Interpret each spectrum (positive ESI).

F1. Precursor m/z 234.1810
strong (>30%): 72.0810 [C4H10N+] 146.0812 [C6H12NO3+ loss of C4H12N2] 217.1548 [C10H21N2O3+ loss of NH3] 234.1812 [precursor]
medium (5-30%): 112.1122 [C7H14N+] 118.0500 [C4H8NO3+] 160.0969 [C7H14NO3+ loss of C3H10N2] 163.1078 [C6H15N2O3+ loss of C4H9N]
weak (<5%): 84.0809 [C5H10N+]
Assignment: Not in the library, but it fragments like 3-hydroxybutyroyl spermidine (CC(O)CC(=O)NCCCCNCCCN) offset by +1.9793 = +O -CH2. That gives C10H23N3O3 ([M+H]+). The link is tentative. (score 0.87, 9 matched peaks). RT 0.9 min.

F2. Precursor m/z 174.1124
strong (>30%): 174.1125 [precursor]
medium (5-30%): 84.0809 [C5H10N+ loss of C3H6O3] 128.1069 [C7H14NO+ loss of CH2O2]
weak (<5%): 70.0654 79.0544 [C6H7+ loss of C2H9NO3] 97.0648 [C6H9O+ loss of C2H7NO2] 128.0708 [C6H10NO2+ loss of C2H6O]
Assignment: C8H16NO3+; most likely C8H15NO3 as [M+H]+. No structure assigned. RT 1.1 min.

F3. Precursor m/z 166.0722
strong (>30%): 166.0724 [precursor]
medium (5-30%): 74.0239 124.0506 [C5H6N3O+ loss of CH2N2] 149.0458 [C6H5N4O+ loss of NH3]
weak (<5%): 75.0265 102.0550 107.0242 [C5H3N2O+ loss of CH5N3] 142.0611 149.0278
Assignment: C6H8N5O+; most likely C6H7N5O as [M+H]+. No structure assigned. Class: Imidazopyrimidines. RT 1.1 min.
Structure candidates for C6H7N5O [M+H]+, most likely first: 7-MeG, Cn1cnc2nc(N)nc(O)c21 0.48; 9-Methylguanine, Cn1cnc2c(O)nc(N)nc21 0.06; none of these 0.46

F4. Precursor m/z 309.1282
strong (>30%): 84.0445 [C4H6NO+] 97.0284 [C5H5O2+] 130.0499 [C5H8NO3+] 208.0605 [C10H10NO4+] 225.0871 [C10H13N2O4+ loss of CH8O4] 273.1078 [C11H17N2O6+ loss of 2 H2O] 291.1182 [C11H19N2O7+ loss of H2O]
medium (5-30%): 81.0336 [C5H5O+] 162.0550 [C9H8NO2+] 238.0709 [C11H12NO5+ loss of H9NO3]
Assignment: C11H21N2O8+; most likely C11H20N2O8 as [M+H]+. No structure assigned. Class: Carboxylic acids and derivatives. RT 1.1 min.
Structure candidates for C11H20N2O8 [M+H]+, most likely first: NC(=O)CCC(NCC(=O)C(O)C(O)C(O)CO)C(=O)O 0.45; NC(=O)CCC(NC(C=O)C(O)C(O)C(O)CO)C(=O)O (in silico) 0.03; none of these 0.52

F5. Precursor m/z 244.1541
strong (>30%): 244.1542 [precursor]
medium (5-30%): 124.1121 [C8H14N+] 140.1069 [C8H14NO+] 226.1439 [C12H20NO3+ loss of H2O]
weak (<5%): 93.0700 [C7H9+] 96.0807 [C6H10N+] 110.0964 [C7H12N+] 166.1227 [C10H16NO+ loss of C2H6O3] 184.1332 [C10H18NO2+ loss of C2H4O2] 198.1124 [C10H16NO3+ loss of C2H6O]
Assignment: Ion formula C12H22NO4+; adduct and structure open. RT 1.2 min.

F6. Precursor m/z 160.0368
strong (>30%): 116.0471 [C6H7NNa+ loss of CO2]
medium (5-30%): 70.0654 114.0914 160.0370 [precursor]
weak (<5%): 84.0809 96.0807 142.0865
Assignment: C7H7NNaO2+; most likely C7H7NO2 as [M+Na]+. No structure assigned. RT 1.2 min.
Structure candidates for C7H7NO2 [M+Na]+, most likely first: 2-Pyridylacetic acid, O=C(O)Cc1ccccn1 0.12; 6-methylpyridine-2-carboxylic acid, Cc1cccc(C(=O)O)n1 0.06; none of these 0.82

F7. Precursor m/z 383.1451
strong (>30%): 130.0652 [C9H8N+] 157.0761 [C10H9N2+] 158.0602 [C10H8NO+] 175.0867 [C10H11N2O+] 203.0815 [C11H11N2O2+] 217.0975 [C12H13N2O2+] 221.0922 [C11H13N2O3+] 263.1025 [C13H15N2O4+]
medium (5-30%): 245.0920 [C13H13N2O3+] 365.1346 [C17H21N2O7+ loss of H2O]
Assignment: C17H23N2O8+; most likely C17H22N2O8 as [M+H]+. No structure assigned. RT 1.3 min.

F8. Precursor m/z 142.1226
strong (>30%): 84.0809 [C5H10N+ loss of C3H6O]
medium (5-30%): 72.9374 90.9477 113.9637 119.0188 131.9742 142.1226 [precursor]
weak (<5%): 108.9583
Assignment: Ion formula C8H16NO+; adduct and structure open. RT 1.3 min.
Structure candidates for C8H15NO [M+H]+, most likely first: Hygrine, CC(=O)CC1CCCN1C 0.25; Pelletierine, CC(=O)CC1CCCCN1 0.10; none of these 0.65

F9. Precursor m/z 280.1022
strong (>30%): 84.0445 [C4H6NO+] 97.0285 [C5H5O2+] 180.0656 [C9H10NO3+] 226.0712 [C10H12NO5+ loss of 3 H2O] 244.0817 [C10H14NO6+ loss of 2 H2O] 262.0921 [C10H16NO7+ loss of H2O]
medium (5-30%): 81.0337 [C5H5O+] 130.0499 [C5H8NO3+] 138.0551 [C7H8NO2+] 216.0873 [C9H14NO5+ loss of CH2O2 + H2O]
Assignment: C10H18NO8+; most likely C10H17NO8 as [M+H]+. No structure assigned. Class: Carboxylic acids and derivatives. RT 1.5 min.
Structure candidates for C10H17NO8 [M+H]+, most likely first: O=C(O)CCC(NCC1(O)OCC(O)C1O)C(=O)O (in silico) 0.07; O=C(O)CCC(NCC(=O)C(O)C(O)CO)C(=O)O (in silico) 0.04; NC(CCC(=O)O)C(=O)OCC1OC(O)C(O)C1O 0.04; none of these 0.85

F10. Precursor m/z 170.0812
strong (>30%): 84.0446 [C4H6NO+ loss of C4H6O2] 96.0808 [C6H10N+ loss of C2H2O3] 124.0758 [C7H10NO+ loss of CH2O2] 142.0864 [C7H12NO2+ loss of CO] 170.0813 [precursor]
medium (5-30%): 131.9508 132.9789 136.0207 146.9944 152.0703 [C8H10NO2+ loss of H2O]
Assignment: Ion formula C8H12NO3+; adduct and structure open. RT 1.5 min.

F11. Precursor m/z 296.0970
strong (>30%): 97.0284 [C5H5O2+] 134.0448 [C4H8NO4+] 212.0554 [C9H10NO5+ loss of CH8O4] 260.0764 [C10H14NO7+ loss of 2 H2O] 278.0867 [C10H16NO8+ loss of H2O]
medium (5-30%): 88.0393 [C3H6NO2+] 128.0342 [C5H6NO3+] 143.0576 146.0447 [C5H8NO4+] 194.0446 [C9H8NO4+]
Assignment: C10H18NO9+; most likely C10H17NO9 as [M+H]+. No structure assigned. Class: Carboxylic acids and derivatives. RT 1.6 min.
Structure candidates for C10H17NO9 [M+H]+, most likely first: O=C(O)CC(NCC(=O)C(O)C(O)C(O)CO)C(=O)O 0.27; O=C(O)CC(NCC1(O)OC(CO)C(O)C1O)C(=O)O 0.06; none of these 0.67

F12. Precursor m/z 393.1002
strong (>30%): 231.0475 [C7H12NaO7+] 393.0999 [precursor]
medium (5-30%): 203.0525 [C6H12NaO6+] 213.0369 [C7H10NaO6+]
Assignment: C13H22NaO12+; most likely C13H22O12 as [M+Na]+. No structure assigned. RT 1.7 min.

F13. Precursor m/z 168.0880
strong (>30%): 126.0662 [C5H8N3O+ loss of CH2N2] 151.0616 [C6H7N4O+ loss of NH3] 168.0882 [precursor]
Assignment: C6H10N5O+; most likely C6H9N5O as [M+H]+. No structure assigned. Class: Diazines. RT 2.0 min.

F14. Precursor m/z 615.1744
strong (>30%): 307.0993 [C10H20NaO9+] 615.1747 [precursor]
medium (5-30%): 439.1428 [C15H28NaO13+]
weak (<5%): 175.0578 [C5H12NaO5+] 287.0736 [C10H16NaO8+] 331.0610 [C20H11O5+] 463.1060 [C16H24NaO14+] 481.1527 [C17H30NaO14+]
Assignment: C21H36NaO19+; most likely C21H36O19 as [M+Na]+. No structure assigned. RT 2.0 min.

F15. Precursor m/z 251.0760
strong (>30%): 75.0443 [C3H7O2+] 93.0547 [C3H9O3+]
medium (5-30%): 73.0287 [C3H5O2+] 85.0285 [C4H5O2+] 103.0390 [C4H7O3+]
weak (<5%): 101.0235
Assignment: Best ion formula, uncertain: C9H15O8+. RT 2.1 min.
Structure candidates for C9H14O8 [M+H]+, most likely first: O=C1OC(C(O)CO)C(OCC(O)CO)=C1O 0.19; O=C1OC(C(O)CO)C(O)=C1OCC(O)CO 0.12; O=C1OC(C(CO)OCC(O)CO)C(O)=C1O 0.05; none of these 0.64

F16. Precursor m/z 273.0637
strong (>30%): 71.0494 [C4H7O+] 81.0337 [C5H5O+] 99.0441 [C5H7O2+] 117.0547 [C5H9O3+] 273.0640 [precursor]
medium (5-30%): 120.9955 [C3H5O3S+] 131.0163 [C5H7O2S+] 135.0651 [C5H11O4+] 149.0267 [C5H9O3S+] 255.0533 [C8H15O7S+ loss of H2O]
Assignment: C8H17O8S+; most likely C8H16O8S as [M+H]+. No structure assigned. Class: Organooxygen compounds. RT 2.2 min.
Structure candidates for C8H16O8S [M+H]+, most likely first: O=C(O)C(O)CS(=O)CC(O)C(O)C(O)CO (in silico) 0.17; none of these 0.83

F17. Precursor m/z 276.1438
strong (>30%): 86.0966 [C5H12N+] 97.0285 [C5H5O2+] 132.1018 [C6H14NO2+] 138.0551 [C7H8NO2+] 230.1387 [C11H20NO4+ loss of CH2O2] 258.1336 [C12H20NO5+ loss of H2O] 276.1441 [precursor]
medium (5-30%): 98.0965 [C6H12N+] 212.1284 [C11H18NO3+ loss of CH2O2 + H2O] 226.8931
Assignment: Ion formula C12H22NO6+; adduct and structure open. RT 2.3 min.

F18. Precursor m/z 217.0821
strong (>30%): 102.0550 [C4H8NO2+] 189.0871 [C7H13N2O4+ loss of CO]
medium (5-30%): 72.0811 [C4H10N+] 143.0816 [C6H11N2O2+ loss of C2H2O3] 171.0765 [C7H11N2O3+ loss of CH2O2] 217.0824 [precursor]
weak (<5%): 70.0655 [C4H8N+] 130.0742
Assignment: C8H13N2O5+; most likely C8H12N2O5 as [M+H]+. No structure assigned. Class: Carboxylic acids and derivatives. RT 2.3 min.
Structure candidates, most likely first: 2-[4-(carboxymethyl)-3-oxopiperazin-1-yl]acetic acid, O=C(O)CN1CCN(CC(=O)O)C(=O)C1 as [M+H]+ 0.22; Ethylenediaminetriacetic acid, O=C(O)CNCCN(CC(=O)O)CC(=O)O as [M+H-H2O]+ 0.11; none of these 0.67

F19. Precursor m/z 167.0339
strong (>30%): 109.0285 [C6H5O2+ loss of C2H2O2] 121.0285 [C7H5O2+ loss of CH2O2]
medium (5-30%): 81.0337 [C5H5O+ loss of C3H2O3] 83.0493 [C5H7O+ loss of C3O3] 97.0285 [C5H5O2+ loss of C3H2O2] 111.0441 [C6H7O2+ loss of C2O2] 149.0235 [C8H5O3+ loss of H2O] 167.0340 [precursor]
weak (<5%): 108.0205 137.0233 [C7H5O3+ loss of CH2O]
Assignment: Ion formula C8H7O4+; adduct and structure open. RT 2.7 min.

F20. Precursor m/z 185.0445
strong (>30%): 97.0285 [C5H5O2+ loss of C3H4O3] 111.0442 [C6H7O2+ loss of C2H2O3] 113.9638 121.0285 [C7H5O2+ loss of CH2O2 + H2O] 125.0235 [C6H5O3+ loss of C2H4O2] 131.9743 151.9768 167.0340 [C8H7O4+ loss of H2O] 185.0446 [precursor]
medium (5-30%): 90.9477
Assignment: Ion formula C8H9O5+; adduct and structure open. RT 2.7 min.

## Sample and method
Organism or sample type: Solanum lycopersicum
Acquired on: Q Exactive
This injection: material: Stem; extract: methanol-water (1:1); method: Scherzo column, positive ESI, Q Exactive
Dataset: Tomato Endophyte Positive Mode
Accession: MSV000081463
